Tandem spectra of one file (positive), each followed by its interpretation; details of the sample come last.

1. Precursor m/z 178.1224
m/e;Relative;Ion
58.0656;239;C3H8N+
69.9752;40;
74.9055;38;
88.0217;95;
91.0543;91;C7H7+
102.9479;44;
115.9158;36;
119.0492;397;C8H7O+
119.9502;43;
142.9678;45;
155.9745;282;
178.1224;1000;precursor
Annotation?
Ion formula C11H16NO+; adduct and structure open. Retention 236 s.
Candidates for C11H16NO [M]+, with the chance of each: trimethyl(phenacyl)azanium, C[N+](C)(C)CC(=O)c1ccccc1, p=0.23 | (3-formylphenyl)methyl-trimethylazanium, C[N+](C)(C)Cc1cccc(C=O)c1, p=0.18 | (2-formylphenyl)methyl-trimethylazanium, C[N+](C)(C)Cc1ccccc1C=O, p=0.17 | (4-formylphenyl)methyl-trimethylazanium, C[N+](C)(C)Cc1ccc(C=O)cc1, p=0.04 | not listed, p=0.38

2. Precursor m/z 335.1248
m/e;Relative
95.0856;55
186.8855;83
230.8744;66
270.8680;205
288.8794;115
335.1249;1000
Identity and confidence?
Not annotated. Retention 402 s.

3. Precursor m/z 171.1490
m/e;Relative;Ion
55.0548;39;C4H7+
72.0447;581;C3H6NO+
83.0856;147;C6H11+
89.0710;958;C3H9N2O+
171.1492;1000;precursor
Which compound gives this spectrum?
Likely formula C9H18N2O ([M+H]+, ion C9H19N2O+). Retention 643 s.
Candidates for C9H18N2O [M+H]+, with the chance of each: 3-Cyclohexyl-1,1-dimethylurea, CN(C)C(=O)NC1CCCCC1, p=0.28 | not listed, p=0.72

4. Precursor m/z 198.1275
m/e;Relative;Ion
74.0965;296;
91.0542;1000;C7H7+
100.0758;45;
115.9640;60;
156.9876;55;
158.1535;129;
198.1274;110;precursor
Annotation?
Ion formula C14H16N+; adduct and structure open. Retention 660 s.

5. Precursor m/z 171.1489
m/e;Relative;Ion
55.0547;37;C4H7+
72.0446;548;C3H6NO+
83.0857;128;C6H11+
89.0710;758;C3H9N2O+
171.1491;1000;precursor
Which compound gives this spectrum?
Likely formula C9H18N2O ([M+H]+, ion C9H19N2O+). Retention 673 s.
Candidates for C9H18N2O [M+H]+, with the chance of each: 3-Cyclohexyl-1,1-dimethylurea, CN(C)C(=O)NC1CCCCC1, p=0.28 | not listed, p=0.72

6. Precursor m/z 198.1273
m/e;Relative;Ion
74.0967;311;
91.0542;1000;C7H7+
92.0576;42;
100.0757;115;
115.9641;119;
158.1538;171;
198.1277;162;precursor
Annotation?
Ion formula C14H16N+; adduct and structure open. Retention 697 s.

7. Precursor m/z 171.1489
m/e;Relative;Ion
55.0546;59;C4H7+
72.0446;755;C3H6NO+
83.0858;143;C6H11+
89.0709;927;C3H9N2O+
171.1491;1000;precursor
What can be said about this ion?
Likely formula C9H18N2O ([M+H]+, ion C9H19N2O+). Retention 703 s.
Candidates for C9H18N2O [M+H]+, with the chance of each: 3-Cyclohexyl-1,1-dimethylurea, CN(C)C(=O)NC1CCCCC1, p=0.28 | not listed, p=0.72

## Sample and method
MS platform: Q Exactive
Run details: run type: blank
Title: ONR Primary - Rat - fecal
Accession: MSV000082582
